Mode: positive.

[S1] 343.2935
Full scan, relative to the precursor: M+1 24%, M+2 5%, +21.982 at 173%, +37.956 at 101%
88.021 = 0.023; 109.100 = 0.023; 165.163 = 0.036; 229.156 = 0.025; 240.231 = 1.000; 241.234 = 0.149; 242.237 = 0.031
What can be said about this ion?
Ion formula C19H39N2O3+; adduct and structure open. Class: Carboxylic acids and derivatives. Confidence 1.00. RT 621 s. Collision energy 15.
Annotated peaks: 240.231 = C15H30NO+

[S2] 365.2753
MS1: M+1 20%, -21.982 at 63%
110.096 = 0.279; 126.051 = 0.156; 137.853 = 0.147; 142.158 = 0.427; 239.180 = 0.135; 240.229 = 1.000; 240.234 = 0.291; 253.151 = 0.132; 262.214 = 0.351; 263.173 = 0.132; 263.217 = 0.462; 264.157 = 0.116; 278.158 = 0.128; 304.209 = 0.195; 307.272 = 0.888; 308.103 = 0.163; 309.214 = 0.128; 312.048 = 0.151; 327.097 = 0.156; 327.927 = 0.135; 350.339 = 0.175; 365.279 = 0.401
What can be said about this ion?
[M+Na]+ of C19H38N2O3: Lauramidopropyl betaine, CCCCCCCCCCCC(=O)NCCC[N+](C)(C)CC(=O)[O-], or an isomer much like it. Confidence 1.00. RT 623 s. Collision energy 15.
Possible structures for C19H38N2O3 [M+Na]+ (probability): Lauramidopropyl betaine, CCCCCCCCCCCC(=O)NCCC[N+](C)(C)CC(=O)[O-]: 1.00 | other: 0.00
Annotated peaks: 365.279 = C19H38N2NaO3+ precursor | 309.214 = C15H30N2NaO3+ (C4H8 lost) | 264.157 = C13H23NNaO3+ | 263.173 = C13H24N2NaO2+ | 253.151 = C11H22N2NaO3+ | 240.229 = C15H30NO+ | 142.158 = C9H20N+ | 126.051 = C4H9NNaO2+ | 110.096 = C7H12N+

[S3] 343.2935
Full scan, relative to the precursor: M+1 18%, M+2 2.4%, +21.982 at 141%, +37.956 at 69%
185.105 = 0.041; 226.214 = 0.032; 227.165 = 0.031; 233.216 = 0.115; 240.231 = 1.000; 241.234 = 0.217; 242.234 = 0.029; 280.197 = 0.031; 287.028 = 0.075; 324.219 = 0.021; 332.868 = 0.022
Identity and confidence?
Ion formula C19H39N2O3+; adduct and structure open. Class: Carboxylic acids and derivatives. Confidence 1.00. RT 624 s. Collision energy 15.
Annotated peaks: 240.231 = C15H30NO+

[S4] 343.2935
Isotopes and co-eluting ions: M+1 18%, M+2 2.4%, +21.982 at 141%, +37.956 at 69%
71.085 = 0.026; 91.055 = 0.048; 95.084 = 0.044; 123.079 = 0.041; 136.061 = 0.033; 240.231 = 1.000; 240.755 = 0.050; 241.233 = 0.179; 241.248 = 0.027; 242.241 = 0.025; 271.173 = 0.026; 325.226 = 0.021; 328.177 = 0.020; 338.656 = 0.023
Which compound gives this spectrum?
Ion formula C19H39N2O3+; adduct and structure open. Class: Carboxylic acids and derivatives. Confidence 1.00. RT 625 s. Collision energy 15.
Annotated peaks: 240.231 = C15H30NO+ | 123.079 = C8H11O+ | 95.084 = C7H11+ | 91.055 = C7H7+

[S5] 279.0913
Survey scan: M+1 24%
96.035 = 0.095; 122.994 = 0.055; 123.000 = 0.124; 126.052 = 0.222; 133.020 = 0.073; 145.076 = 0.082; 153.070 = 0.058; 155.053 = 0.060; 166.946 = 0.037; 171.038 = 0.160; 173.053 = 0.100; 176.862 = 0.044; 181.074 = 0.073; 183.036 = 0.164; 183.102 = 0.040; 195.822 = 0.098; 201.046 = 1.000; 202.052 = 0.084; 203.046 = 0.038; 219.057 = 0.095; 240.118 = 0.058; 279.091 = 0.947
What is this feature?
[M+H]+ of C18H15OP: Triphenylphosphine oxide, O=P(c1ccccc1)(c1ccccc1)c1ccccc1. Class: Benzene and substituted derivatives. Confidence 1.00. RT 626 s. Collision energy 15.
Possible structures for C18H15OP [M+H]+ (probability): Triphenylphosphine oxide, O=P(c1ccccc1)(c1ccccc1)c1ccccc1: 1.00 | other: 0.00
Annotated peaks: 279.091 = C18H16OP+ precursor | 201.046 = C12H10OP+ (*P(=O)(c1ccccc1)c1ccccc1) | 123.000 = C6H4OP+

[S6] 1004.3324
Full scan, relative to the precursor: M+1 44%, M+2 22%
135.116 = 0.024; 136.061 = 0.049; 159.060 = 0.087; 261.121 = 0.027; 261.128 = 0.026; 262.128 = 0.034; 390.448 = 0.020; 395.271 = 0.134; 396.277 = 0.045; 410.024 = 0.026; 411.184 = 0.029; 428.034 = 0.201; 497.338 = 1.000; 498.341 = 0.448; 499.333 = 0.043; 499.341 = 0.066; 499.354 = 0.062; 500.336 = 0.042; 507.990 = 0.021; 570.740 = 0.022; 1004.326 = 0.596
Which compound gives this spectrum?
Level 3: related to the [M+H]+ ion of myristoylCoA, CCCCCCCCCCCCCC(=O)SCCNC(=O)CCNC(=O)C(O)C(C)(C)COP(=O)(O)OP(=O)(O)OCC1OC(n2cnc3c(N)ncnc32)C(O)C1OP(=O)(O)O, with +C2H2 (+26.0157 Da). Likely C37H64N7O17P3S, observed as [M+H]+. Suggests C2H2 more (two carbons and a double bond). Treat the relationship as a lead only. RT 628 s. Collision energy 15.
Annotated peaks: 1004.326 = C37H65N7O17P3S+ precursor | 159.060 = C6H11N2OS+

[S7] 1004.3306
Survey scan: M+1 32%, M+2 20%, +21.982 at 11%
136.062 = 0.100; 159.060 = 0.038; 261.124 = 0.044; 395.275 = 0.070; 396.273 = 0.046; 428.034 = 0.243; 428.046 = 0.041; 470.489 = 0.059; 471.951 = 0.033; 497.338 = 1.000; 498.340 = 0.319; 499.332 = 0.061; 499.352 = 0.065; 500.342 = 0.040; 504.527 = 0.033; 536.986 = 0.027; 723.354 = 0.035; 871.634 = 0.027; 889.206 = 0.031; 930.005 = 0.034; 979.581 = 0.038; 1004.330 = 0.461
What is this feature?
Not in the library, but it fragments like Linoleoyl-CoA (CCCCCC=CCC=CCCCCCCCC(=O)SCCN=C(O)CCN=C(O)C(O)C(C)(C)COP(=O)(O)OP(=O)(O)OCC1OC(n2cnc3c(N)ncnc32)C(O)C1OP(=O)(O)O) offset by -26.0157 = -C2H2. So [M+H]+ of C37H64N7O17P3S. Treat the relationship as a lead only. RT 631 s. Collision energy 15.

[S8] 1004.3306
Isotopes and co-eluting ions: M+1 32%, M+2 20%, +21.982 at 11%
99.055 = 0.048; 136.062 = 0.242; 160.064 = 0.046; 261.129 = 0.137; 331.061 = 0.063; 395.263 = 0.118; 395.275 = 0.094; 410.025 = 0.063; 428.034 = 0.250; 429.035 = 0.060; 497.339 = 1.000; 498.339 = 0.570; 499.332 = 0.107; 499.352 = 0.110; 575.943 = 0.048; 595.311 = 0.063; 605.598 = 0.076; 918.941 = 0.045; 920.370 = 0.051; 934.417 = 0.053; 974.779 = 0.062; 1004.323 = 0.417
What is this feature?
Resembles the [M+H]+ spectrum of myristoylCoA (CCCCCCCCCCCCCC(=O)SCCNC(=O)CCNC(=O)C(O)C(C)(C)COP(=O)(O)OP(=O)(O)OCC1OC(n2cnc3c(N)ncnc32)C(O)C1OP(=O)(O)O, m/z 978.3209); the precursor differs by +C2H2. Formula C37H64N7O17P3S, [M+H]+. The link is tentative. RT 632 s. Collision energy 15.

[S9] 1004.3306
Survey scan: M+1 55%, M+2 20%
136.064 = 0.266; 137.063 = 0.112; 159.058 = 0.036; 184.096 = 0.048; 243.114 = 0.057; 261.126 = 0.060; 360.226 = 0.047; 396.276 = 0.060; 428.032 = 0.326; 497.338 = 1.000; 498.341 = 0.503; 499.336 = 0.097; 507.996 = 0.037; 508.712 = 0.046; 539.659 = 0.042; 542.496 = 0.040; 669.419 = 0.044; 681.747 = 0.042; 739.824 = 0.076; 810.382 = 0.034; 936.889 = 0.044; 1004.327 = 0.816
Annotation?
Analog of Linoleoyl-CoA (CCCCCC=CCC=CCCCCCCCC(=O)SCCN=C(O)CCN=C(O)C(O)C(C)(C)COP(=O)(O)OP(=O)(O)OCC1OC(n2cnc3c(N)ncnc32)C(O)C1OP(=O)(O)O); mass difference -26.0157, -C2H2. That gives C37H64N7O17P3S ([M+H]+). The scaffold is a hypothesis. RT 633 s. Collision energy 15.

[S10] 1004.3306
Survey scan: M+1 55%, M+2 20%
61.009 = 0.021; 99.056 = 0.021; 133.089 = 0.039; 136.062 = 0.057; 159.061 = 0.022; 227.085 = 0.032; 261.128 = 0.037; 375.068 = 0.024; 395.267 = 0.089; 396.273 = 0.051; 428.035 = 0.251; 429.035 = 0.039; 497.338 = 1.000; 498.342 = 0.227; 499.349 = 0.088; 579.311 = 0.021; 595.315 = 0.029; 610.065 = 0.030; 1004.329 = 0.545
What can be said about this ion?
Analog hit: Linoleoyl-CoA | CCCCCC=CCC=CCCCCCCCC(=O)SCCN=C(O)CCN=C(O)C(O)C(C)(C)COP(=O)(O)OP(=O)(O)OCC1OC(n2cnc3c(N)ncnc32)C(O)C1OP(=O)(O)O | [M+H]+ | delta -26.0157 | -C2H2. Likely C37H64N7O17P3S, observed as [M+H]+. Likely change: C2H2 fewer. The formula is firmer than the structure. RT 634 s. Collision energy 15.

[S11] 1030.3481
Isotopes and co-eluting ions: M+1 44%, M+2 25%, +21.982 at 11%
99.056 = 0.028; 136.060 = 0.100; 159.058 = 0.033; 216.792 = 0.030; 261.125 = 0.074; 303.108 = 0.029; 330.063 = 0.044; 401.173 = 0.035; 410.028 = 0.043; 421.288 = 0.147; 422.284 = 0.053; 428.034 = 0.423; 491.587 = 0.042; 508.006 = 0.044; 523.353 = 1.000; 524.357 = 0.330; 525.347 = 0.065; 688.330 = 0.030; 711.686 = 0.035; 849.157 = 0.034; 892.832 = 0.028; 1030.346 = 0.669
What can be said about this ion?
Formula C39H66N7O17P3S, ion [M+H]+. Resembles Linoleoyl-CoA (CCCCCC=CCC=CCCCCCCCC(=O)SCCN=C(O)CCN=C(O)C(O)C(C)(C)COP(=O)(O)OP(=O)(O)OCC1OC(n2cnc3c(N)ncnc32)C(O)C1OP(=O)(O)O) but not peak for peak; possibly an isomer. Chain, branch and double-bond positions are not determined. Compound class: Lipids and lipid-like molecules / Fatty Acyls. RT 640 s. Collision energy 15.
Annotated peaks: 1030.346 = C39H67N7O17P3S+ precursor | 159.058 = C6H11N2OS+

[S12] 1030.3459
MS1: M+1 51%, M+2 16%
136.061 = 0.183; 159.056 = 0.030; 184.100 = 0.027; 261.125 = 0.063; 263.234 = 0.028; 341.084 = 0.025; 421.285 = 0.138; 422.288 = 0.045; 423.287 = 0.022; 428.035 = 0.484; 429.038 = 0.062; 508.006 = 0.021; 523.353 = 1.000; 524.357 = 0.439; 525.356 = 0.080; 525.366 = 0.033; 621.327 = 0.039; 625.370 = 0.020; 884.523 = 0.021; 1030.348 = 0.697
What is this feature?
Level 2: Linoleoyl-CoA | C39H66N7O17P3S | [M+H]+ | CCCCCC=CCC=CCCCCCCCC(=O)SCCN=C(O)CCN=C(O)C(O)C(C)(C)COP(=O)(O)OP(=O)(O)OCC1OC(n2cnc3c(N)ncnc32)C(O)C1OP(=O)(O)O Chain isomers are possible. Class: Lipids and lipid-like molecules / Fatty Acyls. RT 646 s. Collision energy 15.

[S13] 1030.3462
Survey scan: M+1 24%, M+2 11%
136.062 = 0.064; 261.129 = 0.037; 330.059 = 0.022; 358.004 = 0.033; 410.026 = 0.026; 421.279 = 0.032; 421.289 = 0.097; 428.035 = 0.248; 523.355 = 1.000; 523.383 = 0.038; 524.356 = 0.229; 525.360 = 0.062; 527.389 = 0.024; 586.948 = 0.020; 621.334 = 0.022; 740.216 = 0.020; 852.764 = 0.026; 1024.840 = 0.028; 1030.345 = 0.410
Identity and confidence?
Level 3: C39H66N7O17P3S | [M+H]+ | Linoleoyl-CoA or isomer | CCCCCC=CCC=CCCCCCCCC(=O)SCCN=C(O)CCN=C(O)C(O)C(C)(C)COP(=O)(O)OP(=O)(O)OCC1OC(n2cnc3c(N)ncnc32)C(O)C1OP(=O)(O)O Chain isomers are possible. Class: Lipids and lipid-like molecules / Fatty Acyls. RT 648 s. Collision energy 15.

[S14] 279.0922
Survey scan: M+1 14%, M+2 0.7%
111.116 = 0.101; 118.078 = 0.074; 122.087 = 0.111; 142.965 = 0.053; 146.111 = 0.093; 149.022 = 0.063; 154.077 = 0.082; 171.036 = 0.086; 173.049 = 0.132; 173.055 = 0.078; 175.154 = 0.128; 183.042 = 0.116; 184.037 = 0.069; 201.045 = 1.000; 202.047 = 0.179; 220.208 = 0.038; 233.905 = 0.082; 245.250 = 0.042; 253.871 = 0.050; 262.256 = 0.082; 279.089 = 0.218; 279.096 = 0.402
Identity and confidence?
[M+H]+ of C18H15OP: Triphenylphosphine oxide, O=P(c1ccccc1)(c1ccccc1)c1ccccc1. Class: Benzene and substituted derivatives. Confidence 1.00. RT 649 s. Collision energy 15.
Possible structures for C18H15OP [M+H]+ (probability): Triphenylphosphine oxide, O=P(c1ccccc1)(c1ccccc1)c1ccccc1: 1.00 | other: 0.00
Annotated peaks: 201.045 = C12H10OP+ (*P(=O)(c1ccccc1)c1ccccc1)

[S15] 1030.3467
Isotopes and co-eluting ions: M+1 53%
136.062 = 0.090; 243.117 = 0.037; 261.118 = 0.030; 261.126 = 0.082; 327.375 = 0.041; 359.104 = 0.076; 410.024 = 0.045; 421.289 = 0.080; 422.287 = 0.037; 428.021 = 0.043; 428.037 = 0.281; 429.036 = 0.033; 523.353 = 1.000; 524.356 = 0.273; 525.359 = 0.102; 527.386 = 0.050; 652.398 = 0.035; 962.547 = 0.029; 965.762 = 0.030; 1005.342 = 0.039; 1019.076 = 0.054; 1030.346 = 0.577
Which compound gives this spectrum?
Formula C39H66N7O17P3S, ion [M+H]+. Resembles Linoleoyl-CoA (CCCCCC=CCC=CCCCCCCCC(=O)SCCN=C(O)CCN=C(O)C(O)C(C)(C)COP(=O)(O)OP(=O)(O)OCC1OC(n2cnc3c(N)ncnc32)C(O)C1OP(=O)(O)O) but not peak for peak; possibly an isomer. Branching and double-bond position are not determined by this spectrum. Class: Lipids and lipid-like molecules / Fatty Acyls. RT 654 s. Collision energy 15.

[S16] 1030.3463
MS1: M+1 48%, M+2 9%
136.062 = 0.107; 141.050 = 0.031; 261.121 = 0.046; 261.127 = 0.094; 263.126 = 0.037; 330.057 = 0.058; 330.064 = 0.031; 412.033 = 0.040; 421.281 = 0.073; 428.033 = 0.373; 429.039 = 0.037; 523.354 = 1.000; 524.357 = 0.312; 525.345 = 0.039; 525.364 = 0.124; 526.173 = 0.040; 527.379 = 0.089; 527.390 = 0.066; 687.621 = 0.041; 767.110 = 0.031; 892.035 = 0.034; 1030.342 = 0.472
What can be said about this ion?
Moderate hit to Linoleoyl-CoA, CCCCCC=CCC=CCCCCCCCC(=O)SCCN=C(O)CCN=C(O)C(O)C(C)(C)COP(=O)(O)OP(=O)(O)OCC1OC(n2cnc3c(N)ncnc32)C(O)C1OP(=O)(O)O; C39H66N7O17P3S as [M+H]+. The formula is firmer than the structure. Chain, branch and double-bond positions are not determined. RT 656 s. Collision energy 15.

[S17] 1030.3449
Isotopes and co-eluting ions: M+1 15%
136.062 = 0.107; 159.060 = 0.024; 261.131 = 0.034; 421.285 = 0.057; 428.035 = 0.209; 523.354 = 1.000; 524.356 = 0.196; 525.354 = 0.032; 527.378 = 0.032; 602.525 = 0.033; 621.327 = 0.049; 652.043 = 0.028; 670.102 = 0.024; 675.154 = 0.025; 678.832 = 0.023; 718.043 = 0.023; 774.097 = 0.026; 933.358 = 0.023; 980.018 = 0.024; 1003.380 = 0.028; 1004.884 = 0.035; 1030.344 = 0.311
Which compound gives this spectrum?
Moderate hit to Linoleoyl-CoA, O(P(=O)(O)OCC1OC(n2cnc3c(N)ncnc32)C(O)C1OP(=O)(O)O)P(=O)(O)OCC(C)(C)C(O)C(O)=NCCC(O)=NCCSC(=O)CCCCCCCC=CCC=CCCCCC; C39H66N7O17P3S as [M+H]+. The formula is firmer than the structure. Branching and double-bond position are not determined by this spectrum. RT 657 s. Collision energy 15.

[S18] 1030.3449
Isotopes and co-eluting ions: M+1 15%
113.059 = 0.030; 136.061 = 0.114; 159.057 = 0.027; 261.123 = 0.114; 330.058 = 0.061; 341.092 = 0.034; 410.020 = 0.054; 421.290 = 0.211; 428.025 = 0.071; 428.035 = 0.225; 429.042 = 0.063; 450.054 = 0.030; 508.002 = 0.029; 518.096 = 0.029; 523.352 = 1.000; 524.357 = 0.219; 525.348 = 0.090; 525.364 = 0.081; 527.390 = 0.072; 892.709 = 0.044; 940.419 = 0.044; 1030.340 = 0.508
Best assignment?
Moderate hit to Linoleoyl-CoA, CCCCCC=CCC=CCCCCCCCC(=O)SCCN=C(O)CCN=C(O)C(O)C(C)(C)COP(=O)(O)OP(=O)(O)OCC1OC(n2cnc3c(N)ncnc32)C(O)C1OP(=O)(O)O; C39H66N7O17P3S as [M+H]+. The formula is firmer than the structure. Chain isomers are possible. Compound class: Lipids and lipid-like molecules / Fatty Acyls. RT 658 s. Collision energy 15.

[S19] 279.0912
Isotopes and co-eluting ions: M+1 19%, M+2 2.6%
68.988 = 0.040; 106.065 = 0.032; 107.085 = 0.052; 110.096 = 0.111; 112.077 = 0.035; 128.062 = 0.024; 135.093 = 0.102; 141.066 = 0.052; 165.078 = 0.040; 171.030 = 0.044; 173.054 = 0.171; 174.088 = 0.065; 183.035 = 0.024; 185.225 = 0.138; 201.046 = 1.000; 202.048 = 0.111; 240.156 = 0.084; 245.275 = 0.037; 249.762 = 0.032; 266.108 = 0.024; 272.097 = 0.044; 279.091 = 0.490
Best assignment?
[M+H]+ of C18H15OP: Triphenylphosphine oxide, O=P(c1ccccc1)(c1ccccc1)c1ccccc1. Class: Benzene and substituted derivatives. Confidence 1.00. RT 659 s. Collision energy 15.
Possible structures for C18H15OP [M+H]+ (probability): Triphenylphosphine oxide, O=P(c1ccccc1)(c1ccccc1)c1ccccc1: 1.00 | other: 0.00
Annotated peaks: 279.091 = C18H16OP+ precursor | 201.046 = C12H10OP+ (*P(=O)(c1ccccc1)c1ccccc1)

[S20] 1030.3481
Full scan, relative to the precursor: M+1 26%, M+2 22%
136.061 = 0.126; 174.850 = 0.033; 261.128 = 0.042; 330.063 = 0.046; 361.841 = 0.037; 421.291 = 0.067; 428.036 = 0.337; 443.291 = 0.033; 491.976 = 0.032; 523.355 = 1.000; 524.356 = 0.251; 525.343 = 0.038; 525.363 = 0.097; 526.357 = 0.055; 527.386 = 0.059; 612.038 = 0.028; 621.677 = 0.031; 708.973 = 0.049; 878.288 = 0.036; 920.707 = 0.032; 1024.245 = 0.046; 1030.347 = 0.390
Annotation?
Formula C39H66N7O17P3S, ion [M+H]+. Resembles Linoleoyl-CoA (CCCCCC=CCC=CCCCCCCCC(=O)SCCN=C(O)CCN=C(O)C(O)C(C)(C)COP(=O)(O)OP(=O)(O)OCC1OC(n2cnc3c(N)ncnc32)C(O)C1OP(=O)(O)O) but not peak for peak; possibly an isomer. Chain, branch and double-bond positions are not determined. RT 660 s. Collision energy 15.

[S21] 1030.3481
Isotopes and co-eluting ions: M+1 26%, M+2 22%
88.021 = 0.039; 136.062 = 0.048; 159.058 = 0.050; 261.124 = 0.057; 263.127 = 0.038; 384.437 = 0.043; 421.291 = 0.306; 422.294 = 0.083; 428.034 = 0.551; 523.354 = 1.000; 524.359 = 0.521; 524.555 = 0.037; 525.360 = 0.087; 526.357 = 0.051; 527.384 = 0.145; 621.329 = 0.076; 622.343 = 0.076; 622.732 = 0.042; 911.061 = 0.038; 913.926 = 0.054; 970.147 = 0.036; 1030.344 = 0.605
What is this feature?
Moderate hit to Linoleoyl-CoA, CCCCCC=CCC=CCCCCCCCC(=O)SCCN=C(O)CCN=C(O)C(O)C(C)(C)COP(=O)(O)OP(=O)(O)OCC1OC(n2cnc3c(N)ncnc32)C(O)C1OP(=O)(O)O; C39H66N7O17P3S as [M+H]+. The formula is firmer than the structure. Chain isomers are possible. RT 660 s. Collision energy 15.

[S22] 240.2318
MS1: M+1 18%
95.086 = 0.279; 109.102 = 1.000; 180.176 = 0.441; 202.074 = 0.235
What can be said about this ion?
Ion formula C15H30NO+; adduct and structure open. Confidence 0.96. RT 660 s. Collision energy 15.
Annotated peaks: 109.102 = C8H13+ | 95.086 = C7H11+

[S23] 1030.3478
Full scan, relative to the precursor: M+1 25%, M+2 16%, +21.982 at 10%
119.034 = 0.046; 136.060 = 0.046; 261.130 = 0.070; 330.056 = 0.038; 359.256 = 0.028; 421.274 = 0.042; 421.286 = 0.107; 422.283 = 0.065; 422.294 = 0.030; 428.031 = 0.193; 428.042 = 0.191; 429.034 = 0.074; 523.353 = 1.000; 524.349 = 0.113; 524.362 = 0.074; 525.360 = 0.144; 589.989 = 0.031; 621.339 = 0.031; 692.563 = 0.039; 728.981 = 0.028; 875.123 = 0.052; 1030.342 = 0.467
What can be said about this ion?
Level 3: C39H66N7O17P3S | [M+H]+ | Linoleoyl-CoA or isomer | C(CC=CCC=CCCCCC)CCCCCC(=O)SCCN=C(O)CCN=C(O)C(O)C(C)(C)COP(=O)(O)OP(=O)(O)OCC1OC(n2cnc3c(N)ncnc32)C(O)C1OP(=O)(O)O Chain isomers are possible. RT 662 s. Collision energy 15.

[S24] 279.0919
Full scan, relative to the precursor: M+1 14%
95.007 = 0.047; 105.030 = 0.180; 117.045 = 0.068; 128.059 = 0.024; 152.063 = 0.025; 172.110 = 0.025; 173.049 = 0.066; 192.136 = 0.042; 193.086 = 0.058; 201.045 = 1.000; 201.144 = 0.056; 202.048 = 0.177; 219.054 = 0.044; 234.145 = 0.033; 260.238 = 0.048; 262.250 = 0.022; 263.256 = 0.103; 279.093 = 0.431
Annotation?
[M+H]+ of C18H15OP: Triphenylphosphine oxide, O=P(c1ccccc1)(c1ccccc1)c1ccccc1. Class: Benzene and substituted derivatives. Confidence 1.00. RT 665 s. Collision energy 15.
Possible structures for C18H15OP [M+H]+ (probability): Triphenylphosphine oxide, O=P(c1ccccc1)(c1ccccc1)c1ccccc1: 1.00 | other: 0.00
Annotated peaks: 279.093 = C18H16OP+ precursor | 201.045 = C12H10OP+ (*P(=O)(c1ccccc1)c1ccccc1)

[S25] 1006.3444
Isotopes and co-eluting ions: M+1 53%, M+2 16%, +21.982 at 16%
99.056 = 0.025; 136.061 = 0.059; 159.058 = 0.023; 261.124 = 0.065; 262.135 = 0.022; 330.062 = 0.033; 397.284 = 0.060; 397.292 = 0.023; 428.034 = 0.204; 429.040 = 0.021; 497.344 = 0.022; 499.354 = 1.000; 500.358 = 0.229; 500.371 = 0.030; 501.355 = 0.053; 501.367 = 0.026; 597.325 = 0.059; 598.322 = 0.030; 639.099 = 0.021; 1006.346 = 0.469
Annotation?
[M+H]+ of C37H66N7O17P3S: Palmityl-CoA, CCCCCCCCCCCCCCCC(=O)SCCNC(=O)CCNC(=O)C(O)C(C)(C)COP(=O)(O)OP(=O)(O)OCC1OC(n2cnc3c(N)ncnc32)C(O)C1OP(=O)(O)O, or an isomer much like it. Class: Fatty Acyls. Confidence 0.97. RT 667 s. Collision energy 15.
Possible structures for C37H66N7O17P3S [M+H]+ (probability): Palmityl-CoA, CCCCCCCCCCCCCCCC(=O)SCCNC(=O)CCNC(=O)C(O)C(C)(C)COP(=O)(O)OP(=O)(O)OCC1OC(n2cnc3c(N)ncnc32)C(O)C1OP(=O)(O)O: 0.23 | methylpentadecanoyl-CoA, CCCCCCCCCCCCCC(C)C(=O)SCCNC(=O)CCNC(=O)C(O)C(C)(C)COP(=O)(O)OP(=O)(O)OCC1OC(n2cnc3c(N)ncnc32)C(O)C1OP(=O)(O)O: 0.07 | CCCCCCCCCC(C)CCCCC(=O)SCCNC(=O)CCNC(=O)C(O)C(C)(C)COP(=O)(O)OP(=O)(O)OCC1OC(n2cnc3c(N)ncnc32)C(O)C1OP(=O)(O)O: 0.04 | CCCC(C)CCCCCCCCCCC(=O)SCCNC(=O)CCNC(=O)C(O)C(C)(C)COP(=O)(O)OP(=O)(O)OCC1OC(n2cnc3c(N)ncnc32)C(O)C1OP(=O)(O)O: 0.03 | other: 0.63

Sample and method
Acquired on: Waters SYNAPT G2-S
